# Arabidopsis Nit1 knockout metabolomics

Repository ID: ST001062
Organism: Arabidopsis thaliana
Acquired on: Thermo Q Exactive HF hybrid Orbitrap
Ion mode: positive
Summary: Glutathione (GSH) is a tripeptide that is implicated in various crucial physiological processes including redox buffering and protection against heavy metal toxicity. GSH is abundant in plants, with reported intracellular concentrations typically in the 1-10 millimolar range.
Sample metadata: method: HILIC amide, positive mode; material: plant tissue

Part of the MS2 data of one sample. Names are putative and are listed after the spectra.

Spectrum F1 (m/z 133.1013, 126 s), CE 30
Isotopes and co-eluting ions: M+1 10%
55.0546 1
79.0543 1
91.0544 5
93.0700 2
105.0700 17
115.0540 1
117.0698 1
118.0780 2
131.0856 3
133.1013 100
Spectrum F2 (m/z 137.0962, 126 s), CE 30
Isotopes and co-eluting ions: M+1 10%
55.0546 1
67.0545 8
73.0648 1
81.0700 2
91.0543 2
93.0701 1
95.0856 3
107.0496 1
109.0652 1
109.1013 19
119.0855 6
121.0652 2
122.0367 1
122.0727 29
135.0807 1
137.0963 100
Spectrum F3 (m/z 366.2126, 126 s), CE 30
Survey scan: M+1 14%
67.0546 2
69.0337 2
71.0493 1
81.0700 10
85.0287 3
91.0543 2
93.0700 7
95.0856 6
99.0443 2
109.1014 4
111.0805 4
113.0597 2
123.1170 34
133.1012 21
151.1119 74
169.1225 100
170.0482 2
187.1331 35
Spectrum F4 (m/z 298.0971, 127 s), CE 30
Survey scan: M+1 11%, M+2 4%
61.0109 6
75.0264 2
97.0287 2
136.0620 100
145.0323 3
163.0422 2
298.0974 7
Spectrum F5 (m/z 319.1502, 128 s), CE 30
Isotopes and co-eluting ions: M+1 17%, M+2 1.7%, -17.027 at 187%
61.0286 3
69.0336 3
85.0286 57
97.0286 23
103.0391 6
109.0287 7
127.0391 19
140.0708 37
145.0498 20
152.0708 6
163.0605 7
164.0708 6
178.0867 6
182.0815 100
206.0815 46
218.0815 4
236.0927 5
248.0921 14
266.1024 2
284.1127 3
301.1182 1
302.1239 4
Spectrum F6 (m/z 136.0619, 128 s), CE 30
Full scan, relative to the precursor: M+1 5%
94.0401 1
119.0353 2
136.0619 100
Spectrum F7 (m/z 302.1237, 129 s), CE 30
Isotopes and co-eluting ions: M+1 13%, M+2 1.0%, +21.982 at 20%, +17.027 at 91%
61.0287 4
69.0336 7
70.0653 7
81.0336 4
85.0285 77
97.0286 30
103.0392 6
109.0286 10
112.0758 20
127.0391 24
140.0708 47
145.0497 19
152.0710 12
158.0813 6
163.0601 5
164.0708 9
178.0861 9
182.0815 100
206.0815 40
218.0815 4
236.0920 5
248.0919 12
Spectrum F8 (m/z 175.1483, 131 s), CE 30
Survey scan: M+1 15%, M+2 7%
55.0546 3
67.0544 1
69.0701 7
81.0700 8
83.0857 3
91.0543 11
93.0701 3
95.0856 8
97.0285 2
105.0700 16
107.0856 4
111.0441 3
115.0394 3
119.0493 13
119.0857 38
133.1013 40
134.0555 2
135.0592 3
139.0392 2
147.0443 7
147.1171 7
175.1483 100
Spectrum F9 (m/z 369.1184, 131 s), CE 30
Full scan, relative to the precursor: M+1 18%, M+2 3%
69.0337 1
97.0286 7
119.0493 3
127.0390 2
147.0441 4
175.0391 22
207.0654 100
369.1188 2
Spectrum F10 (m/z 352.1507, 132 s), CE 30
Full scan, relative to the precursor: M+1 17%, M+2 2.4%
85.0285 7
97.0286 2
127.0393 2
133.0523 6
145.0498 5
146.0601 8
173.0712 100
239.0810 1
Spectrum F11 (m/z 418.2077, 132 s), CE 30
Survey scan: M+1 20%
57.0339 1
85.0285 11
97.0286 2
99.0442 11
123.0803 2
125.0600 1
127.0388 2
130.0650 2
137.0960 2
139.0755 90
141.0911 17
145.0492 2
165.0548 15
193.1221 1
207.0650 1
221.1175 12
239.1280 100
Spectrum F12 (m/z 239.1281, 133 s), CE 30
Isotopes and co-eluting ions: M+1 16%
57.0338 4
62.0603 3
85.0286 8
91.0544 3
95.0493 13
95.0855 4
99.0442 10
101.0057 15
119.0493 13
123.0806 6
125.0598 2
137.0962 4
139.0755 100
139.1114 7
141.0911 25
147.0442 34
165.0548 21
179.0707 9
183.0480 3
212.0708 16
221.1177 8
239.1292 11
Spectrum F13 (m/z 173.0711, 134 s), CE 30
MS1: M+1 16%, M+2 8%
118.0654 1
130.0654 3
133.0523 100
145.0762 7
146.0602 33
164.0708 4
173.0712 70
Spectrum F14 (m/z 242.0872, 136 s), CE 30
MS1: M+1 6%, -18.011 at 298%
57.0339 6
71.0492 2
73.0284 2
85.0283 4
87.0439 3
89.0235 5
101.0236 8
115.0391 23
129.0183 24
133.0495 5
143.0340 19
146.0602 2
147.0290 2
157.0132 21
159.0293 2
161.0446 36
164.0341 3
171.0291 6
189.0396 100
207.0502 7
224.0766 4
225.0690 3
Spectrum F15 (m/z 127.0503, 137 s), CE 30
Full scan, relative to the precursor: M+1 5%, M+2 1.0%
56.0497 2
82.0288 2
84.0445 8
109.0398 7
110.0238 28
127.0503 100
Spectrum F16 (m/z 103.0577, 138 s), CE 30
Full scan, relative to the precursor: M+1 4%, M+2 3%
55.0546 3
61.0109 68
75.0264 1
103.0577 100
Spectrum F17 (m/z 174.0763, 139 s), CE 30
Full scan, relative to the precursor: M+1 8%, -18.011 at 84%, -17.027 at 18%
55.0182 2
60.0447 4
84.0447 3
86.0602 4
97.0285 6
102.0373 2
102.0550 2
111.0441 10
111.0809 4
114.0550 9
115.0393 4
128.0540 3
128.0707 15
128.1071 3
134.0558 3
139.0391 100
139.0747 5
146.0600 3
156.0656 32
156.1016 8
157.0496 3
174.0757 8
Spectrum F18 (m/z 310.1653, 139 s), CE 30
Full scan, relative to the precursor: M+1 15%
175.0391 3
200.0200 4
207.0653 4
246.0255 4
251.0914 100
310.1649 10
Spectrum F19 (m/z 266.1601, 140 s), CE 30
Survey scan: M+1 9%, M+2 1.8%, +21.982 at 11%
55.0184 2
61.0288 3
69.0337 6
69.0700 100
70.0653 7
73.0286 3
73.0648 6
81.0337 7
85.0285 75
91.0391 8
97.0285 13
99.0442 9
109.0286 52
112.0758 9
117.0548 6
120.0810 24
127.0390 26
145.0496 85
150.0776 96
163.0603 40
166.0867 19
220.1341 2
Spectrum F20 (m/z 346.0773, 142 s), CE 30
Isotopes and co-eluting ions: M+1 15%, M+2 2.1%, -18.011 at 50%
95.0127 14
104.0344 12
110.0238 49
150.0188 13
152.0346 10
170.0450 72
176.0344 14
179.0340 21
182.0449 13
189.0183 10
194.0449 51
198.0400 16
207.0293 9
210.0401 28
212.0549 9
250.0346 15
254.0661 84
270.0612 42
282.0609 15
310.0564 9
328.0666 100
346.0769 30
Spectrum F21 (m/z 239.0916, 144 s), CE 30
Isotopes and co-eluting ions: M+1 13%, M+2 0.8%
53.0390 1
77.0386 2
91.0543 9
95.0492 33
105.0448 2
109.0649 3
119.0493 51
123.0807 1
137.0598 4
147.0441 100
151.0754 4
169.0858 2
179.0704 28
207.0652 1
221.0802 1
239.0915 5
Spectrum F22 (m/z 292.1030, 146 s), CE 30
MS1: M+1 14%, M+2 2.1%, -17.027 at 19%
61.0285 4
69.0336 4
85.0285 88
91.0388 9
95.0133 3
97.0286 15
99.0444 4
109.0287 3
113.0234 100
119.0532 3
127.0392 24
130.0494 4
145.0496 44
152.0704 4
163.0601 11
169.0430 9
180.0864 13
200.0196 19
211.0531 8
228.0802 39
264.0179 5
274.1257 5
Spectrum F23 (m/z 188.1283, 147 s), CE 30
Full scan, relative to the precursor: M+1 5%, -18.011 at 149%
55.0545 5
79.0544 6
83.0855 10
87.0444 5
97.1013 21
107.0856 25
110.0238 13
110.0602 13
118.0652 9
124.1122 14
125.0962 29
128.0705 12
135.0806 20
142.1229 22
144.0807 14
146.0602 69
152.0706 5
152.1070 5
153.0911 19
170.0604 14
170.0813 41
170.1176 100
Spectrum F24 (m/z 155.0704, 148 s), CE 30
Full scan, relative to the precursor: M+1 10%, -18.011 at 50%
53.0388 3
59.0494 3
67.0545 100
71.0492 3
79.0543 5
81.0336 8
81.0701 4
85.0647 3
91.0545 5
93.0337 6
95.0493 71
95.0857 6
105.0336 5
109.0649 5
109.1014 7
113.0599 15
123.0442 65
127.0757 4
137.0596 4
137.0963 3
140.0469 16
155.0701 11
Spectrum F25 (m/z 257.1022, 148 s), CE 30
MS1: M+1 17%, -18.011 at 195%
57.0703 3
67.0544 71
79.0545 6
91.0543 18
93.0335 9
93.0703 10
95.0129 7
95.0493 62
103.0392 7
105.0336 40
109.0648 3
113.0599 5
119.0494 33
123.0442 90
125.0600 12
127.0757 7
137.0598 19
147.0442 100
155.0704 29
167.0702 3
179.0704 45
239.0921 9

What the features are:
F1 (133.1013): The ion is C10H13+.
Annotated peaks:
  79.0543 = C6H7+
  91.0544 = C7H7+
  93.0700 = C7H9+
  105.0700 = C8H9+
  117.0698 = C9H9+
  118.0780 = C9H10+•
  133.1013 = C10H13+ precursor
F2 (137.0962): The ion is C9H13O+. Estimated probability 1.00.
Annotated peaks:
  67.0545 = C5H7+
  81.0700 = C6H9+
  91.0543 = C7H7+
  95.0856 = C7H11+
  109.1013 = C8H13+
  119.0855 = C9H11+
  121.0652 = C8H9O+
  122.0727 = C8H10O+•
  137.0963 = C9H13O+ precursor
F3 (366.2126): C16H32NO8+; most likely C16H28O8 as [M+NH4]+. No structure assigned. Estimated probability 0.99.
Annotated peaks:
  81.0700 = C6H9+
  93.0700 = C7H9+
  95.0856 = C7H11+
  111.0805 = C7H11O+
  123.1170 = C9H15+
  133.1012 = C10H13+
  151.1119 = C10H15O+
  169.1225 = C10H17O2+
  187.1331 = C10H19O3+
F4 (298.0971): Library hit: 5'-methylthioadenosine; C11H15N5O3S; [M+H]+; CSCC1OC(n2cnc3c(N)ncnc32)C(O)C1O.
Annotated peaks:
  61.0109 = C2H5S+
  75.0264 = C3H7S+
  97.0287 = C5H5O2+
  136.0620 = C5H6N5+ protonated adenine
  145.0323 = C6H9O2S+
  163.0422 = C6H11O3S+ (*C1OC(CSC)C(O)C1O)
  298.0974 = C11H16N5O3S+ precursor
F5 (319.1502): C13H23N2O7+; most likely C13H19NO7 as [M+NH4]+. No structure assigned.
Annotated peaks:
  85.0286 = C4H5O2+
  97.0286 = C5H5O2+
  103.0391 = C4H7O3+
  109.0287 = C6H5O2+
  127.0391 = C6H7O3+
  140.0708 = C7H10NO2+
  145.0498 = C6H9O4+
  152.0708 = C8H10NO2+
  163.0605 = C6H11O5+
  164.0708 = C9H10NO2+
  178.0867 = C10H12NO2+
  182.0815 = C9H12NO3+
  206.0815 = C11H12NO3+
  236.0927 = C12H14NO4+
  248.0921 = C13H14NO4+
  302.1239 = C13H20NO7+
Candidates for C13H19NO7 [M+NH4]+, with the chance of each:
  CCC1=C(C)C(=O)N(C2OC(CO)C(O)C(O)C2O)C1=O 0.41
  something else 0.59
F6 (136.0619): The ion is C5H6N5+.
Annotated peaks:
  94.0401 = C4H4N3+
  119.0353 = C5H3N4+
  136.0619 = C5H6N5+ precursor
F7 (302.1237): The ion is C13H20NO7+. Estimated probability 0.97.
Annotated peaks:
  69.0336 = C4H5O+
  70.0653 = C4H8N+
  81.0336 = C5H5O+
  85.0285 = C4H5O2+
  97.0286 = C5H5O2+
  103.0392 = C4H7O3+
  109.0286 = C6H5O2+
  112.0758 = C6H10NO+
  127.0391 = C6H7O3+
  140.0708 = C7H10NO2+
  145.0497 = C6H9O4+
  152.0710 = C8H10NO2+
  158.0813 = C7H12NO3+
  163.0601 = C6H11O5+
  164.0708 = C9H10NO2+
  178.0861 = C10H12NO2+
  182.0815 = C9H12NO3+
  206.0815 = C11H12NO3+
  236.0920 = C12H14NO4+
  248.0919 = C13H14NO4+
F8 (175.1483): The ion is C13H19+.
Annotated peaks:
  55.0546 = C4H7+
  69.0701 = C5H9+
  81.0700 = C6H9+
  83.0857 = C6H11+
  91.0543 = C7H7+
  93.0701 = C7H9+
  95.0856 = C7H11+
  105.0700 = C8H9+
  107.0856 = C8H11+
  119.0857 = C9H11+
  133.1013 = C10H13+
  147.1171 = C11H15+
  175.1483 = C13H19+ precursor
Candidates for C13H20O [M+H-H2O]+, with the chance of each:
  2,5,5-trimethyl-1,3,6,7-tetrahydronaphthalen-2-ol, CC1(O)CC=C2C(=CCCC2(C)C)C1 0.12
  CC1=CC2=CC(O)CC(C)(C)C2CC1 (in silico) 0.03
  something else 0.85
F9 (369.1184): The ion is C17H21O9+. Class: Cinnamic acids and derivatives.
Annotated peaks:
  97.0286 = C5H5O2+
  175.0391 = C10H7O3+
  207.0654 = C11H11O4+
  369.1188 = C17H21O9+ precursor
F10 (352.1507): C16H22N3O6+; most likely C16H18N2O6 as [M+NH4]+. No structure assigned. Estimated probability 0.99.
Annotated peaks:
  85.0285 = C4H5O2+
  145.0498 = C6H9O4+
  146.0601 = C9H8NO+
  173.0712 = C10H9N2O+
Candidates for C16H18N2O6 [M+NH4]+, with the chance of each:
  Cappariloside A, N#CCc1c[nH]c2cccc(OC3OC(CO)C(O)C(O)C3O)c12 0.23
  N#CCc1c[nH]c2cc(OC3OC(CO)C(O)C(O)C3O)ccc12 0.08
  something else 0.69
F11 (418.2077): C19H32NO9+; most likely C19H28O9 as [M+NH4]+. No structure assigned.
Annotated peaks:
  85.0285 = C4H5O2+
  99.0442 = C5H7O2+
  139.0755 = C8H11O2+
  141.0911 = C8H13O2+
  165.0548 = C9H9O3+
  221.1175 = C13H17O3+
  239.1280 = C13H19O4+
Candidates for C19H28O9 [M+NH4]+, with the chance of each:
  Hexose +, CC1=CC(=O)CC(C)(C)C1(O)C=CC(=O)COC1OC(CO)C(O)C(O)C1O 0.06
  CC(=O)C=CC12OC1(C)C(=O)C(OC1OC(CO)C(O)C(O)C1O)CC2(C)C 0.04
  something else 0.90
F12 (239.1281): The ion is C13H19O4+. Estimated probability 0.95.
Annotated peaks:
  57.0338 = C3H5O+
  85.0286 = C4H5O2+
  95.0493 = C6H7O+
  99.0442 = C5H7O2+
  119.0493 = C8H7O+
  123.0806 = C8H11O+
  139.0755 = C8H11O2+
  139.1114 = C9H15O+
  141.0911 = C8H13O2+
  165.0548 = C9H9O3+
  179.0707 = C10H11O3+
  221.1177 = C13H17O3+
  239.1292 = C13H19O4+ precursor
F13 (173.0711): The ion is C10H9N2O+. Class: Indoles and derivatives. Estimated probability 1.00.
Annotated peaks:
  133.0523 = C8H7NO+•
  145.0762 = C9H9N2+
  146.0602 = C9H8NO+
  173.0712 = C10H9N2O+ precursor
F14 (242.0872): C7H16NO8+; most likely C7H12O8 as [M+NH4]+. No structure assigned.
Annotated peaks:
  57.0339 = C3H5O+
  89.0235 = C3H5O3+
  101.0236 = C4H5O3+
  115.0391 = C5H7O3+
  129.0183 = C5H5O4+
  133.0495 = C5H9O4+
  143.0340 = C6H7O4+
  157.0132 = C6H5O5+
  161.0446 = C6H9O5+
  171.0291 = C7H7O5+
  189.0396 = C7H9O6+
  207.0502 = C7H11O7+
Candidates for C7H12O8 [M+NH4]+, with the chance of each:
  2,3,5-trihydroxy-4-methoxyhexanedioic acid, COC(C(O)C(=O)O)C(O)C(O)C(=O)O 0.07
  3,4,5,6-tetrahydroxy-4-methoxyoxane-2-carboxylic acid, COC1(O)C(O)C(O)OC(C(=O)O)C1O 0.04
  3,4,5,6-tetrahydroxy-3-methoxyoxane-2-carboxylic acid, COC1(O)C(C(=O)O)OC(O)C(O)C1O 0.04
  2,3,4-trihydroxy-5-methoxyhexanedioic acid, COC(C(=O)O)C(O)C(O)C(O)C(=O)O (in silico) 0.03
  something else 0.82
F15 (127.0503): C5H7N2O2+; most likely C5H6N2O2 as [M+H]+. No structure assigned. Class: Diazines. Estimated probability 1.00.
Annotated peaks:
  56.0497 = C3H6N+
  82.0288 = C4H4NO+
  84.0445 = C4H6NO+
  109.0398 = C5H5N2O+
  110.0238 = C5H4NO2+
  127.0503 = C5H7N2O2+ precursor
Candidates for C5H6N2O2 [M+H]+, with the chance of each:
  Thymine, Cc1cnc(O)nc1O 0.32
  6-methyl-1H-pyrimidine-2,4-dione, Cc1cc(=O)[nH]c(=O)[nH]1 0.07
  something else 0.61
F16 (103.0577): The ion is C5H11S+.
Annotated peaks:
  55.0546 = C4H7+
  61.0109 = C2H5S+
  103.0577 = C5H11S+ precursor
Candidates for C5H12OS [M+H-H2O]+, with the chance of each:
  4-methylsulanylbutan-2-ol, CSCCC(C)O 0.21
  4-(Methylthio)butanol, CSCCCCO 0.07
  something else 0.72
F17 (174.0763): The ion is C7H12NO4+. Estimated probability 0.98.
Annotated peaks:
  60.0447 = C2H6NO+
  97.0285 = C5H5O2+
  111.0441 = C6H7O2+
  114.0550 = C5H8NO2+
  115.0393 = C5H7O3+
  128.0707 = C6H10NO2+
  139.0391 = C7H7O3+
  156.0656 = C7H10NO3+
  174.0757 = C7H12NO4+ precursor
F18 (310.1653): [M]+ of C16H24NO5: Sinapine, COc1cc(C=CC(=O)OCC[N+](C)(C)C)cc(OC)c1O. Class: Cinnamic acids and derivatives.
Annotated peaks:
  207.0653 = C11H11O4+ (*C(=O)C=Cc1cc(OC)c(O)c(OC)c1)
  251.0914 = C13H15O5+ (*CCOC(=O)C=Cc1cc(OC)c(O)c(OC)c1)
  310.1649 = C16H24NO5+ precursor
Candidates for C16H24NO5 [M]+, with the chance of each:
  Sinapine, COc1cc(C=CC(=O)OCC[N+](C)(C)C)cc(OC)c1O 0.94
  something else 0.06
F19 (266.1601): The ion is C11H24NO6+.
Annotated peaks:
  69.0337 = C4H5O+
  69.0700 = C5H9+
  73.0648 = C4H9O+
  81.0337 = C5H5O+
  85.0285 = C4H5O2+
  91.0391 = C3H7O3+
  97.0285 = C5H5O2+
  99.0442 = C5H7O2+
  109.0286 = C6H5O2+
  117.0548 = C5H9O3+
  127.0390 = C6H7O3+
  145.0496 = C6H9O4+
  163.0603 = C6H11O5+
  166.0867 = C9H12NO2+
F20 (346.0773): The ion is C13H16NO10+.
Annotated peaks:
  95.0127 = C5H3O2+
  104.0344 = C3H6NO3+
  110.0238 = C5H4NO2+
  150.0188 = C7H4NO3+
  152.0346 = C7H6NO3+
  170.0450 = C7H8NO4+
  176.0344 = C9H6NO3+
  179.0340 = C9H7O4+
  182.0449 = C8H8NO4+
  194.0449 = C9H8NO4+
  198.0400 = C8H8NO5+
  207.0293 = C10H7O5+
  210.0401 = C9H8NO5+
  212.0549 = C9H10NO5+
  250.0346 = C11H8NO6+
  254.0661 = C11H12NO6+
  270.0612 = C11H12NO7+
  282.0609 = C12H12NO7+
  310.0564 = C13H12NO8+
  328.0666 = C13H14NO9+
  346.0769 = C13H16NO10+ precursor
F21 (239.0916): The ion is C12H15O5+.
Annotated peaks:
  91.0543 = C7H7+
  95.0492 = C6H7O+
  119.0493 = C8H7O+
  147.0441 = C9H7O2+
  151.0754 = C9H11O2+
  179.0704 = C10H11O3+
  239.0915 = C12H15O5+ precursor
F22 (292.1030): C11H18NO8+; most likely C11H14O8 as [M+NH4]+. No structure assigned.
Annotated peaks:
  61.0285 = C2H5O2+
  69.0336 = C4H5O+
  85.0285 = C4H5O2+
  91.0388 = C3H7O3+
  97.0286 = C5H5O2+
  113.0234 = C5H5O3+
  127.0392 = C6H7O3+
  145.0496 = C6H9O4+
  152.0704 = C8H10NO2+
  163.0601 = C6H11O5+
  180.0864 = C6H14NO5+
Candidates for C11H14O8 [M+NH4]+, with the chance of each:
  O=C(OC1OC(CO)C(O)C(O)C1O)c1ccco1 (in silico) 0.14
  Erigeroside, O=c1ccocc1OC1OC(CO)C(O)C(O)C1O 0.11
  something else 0.75
F23 (188.1283): C9H18NO3+; most likely C9H17NO3 as [M+H]+. No structure assigned. Estimated probability 0.92.
Annotated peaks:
  55.0545 = C4H7+
  79.0544 = C6H7+
  83.0855 = C6H11+
  87.0444 = C4H7O2+
  97.1013 = C7H13+
  107.0856 = C8H11+
  110.0602 = C6H8NO+
  118.0652 = C8H8N+
  124.1122 = C8H14N+
  125.0962 = C8H13O+
  128.0705 = C6H10NO2+
  135.0806 = C9H11O+
  142.1229 = C8H16NO+
  152.1070 = C9H14NO+
  153.0911 = C9H13O2+
  170.1176 = C9H16NO2+
F24 (155.0704): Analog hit: Vanylglycol | COc1cc(C(O)CO)ccc1O | [M+H-H2O]+ | delta -12.0000 | -C. That gives C8H11O3+. Treat the relationship as a lead only. Possibly an in-source product of F25.
Annotated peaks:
  53.0388 = C4H5+
  67.0545 = C5H7+
  79.0543 = C6H7+
  81.0336 = C5H5O+
  91.0545 = C7H7+
  93.0337 = C6H5O+
  95.0493 = C6H7O+
  109.0649 = C7H9O+
  113.0599 = C6H9O2+
  123.0442 = C7H7O2+
  137.0596 = C8H9O2+
  155.0701 = C8H11O3+ precursor
F25 (257.1022): The ion is C12H17O6+.
Annotated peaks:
  67.0544 = C5H7+
  79.0545 = C6H7+
  91.0543 = C7H7+
  93.0335 = C6H5O+
  93.0703 = C7H9+
  95.0129 = C5H3O2+
  95.0493 = C6H7O+
  103.0392 = C4H7O3+
  105.0336 = C7H5O+
  113.0599 = C6H9O2+
  119.0494 = C8H7O+
  123.0442 = C7H7O2+
  125.0600 = C7H9O2+
  127.0757 = C7H11O2+
  137.0598 = C8H9O2+
  147.0442 = C9H7O2+
  155.0704 = C8H11O3+
  179.0704 = C10H11O3+
  239.0921 = C12H15O5+
Candidates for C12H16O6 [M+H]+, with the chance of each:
  C=C(OC1CC(C(=O)OC)=CCC1O)C(=O)OC 0.15
  COC(=O)C1=CC2OC(C)(C(=O)OC)OC2CC1 0.09
  something else 0.76
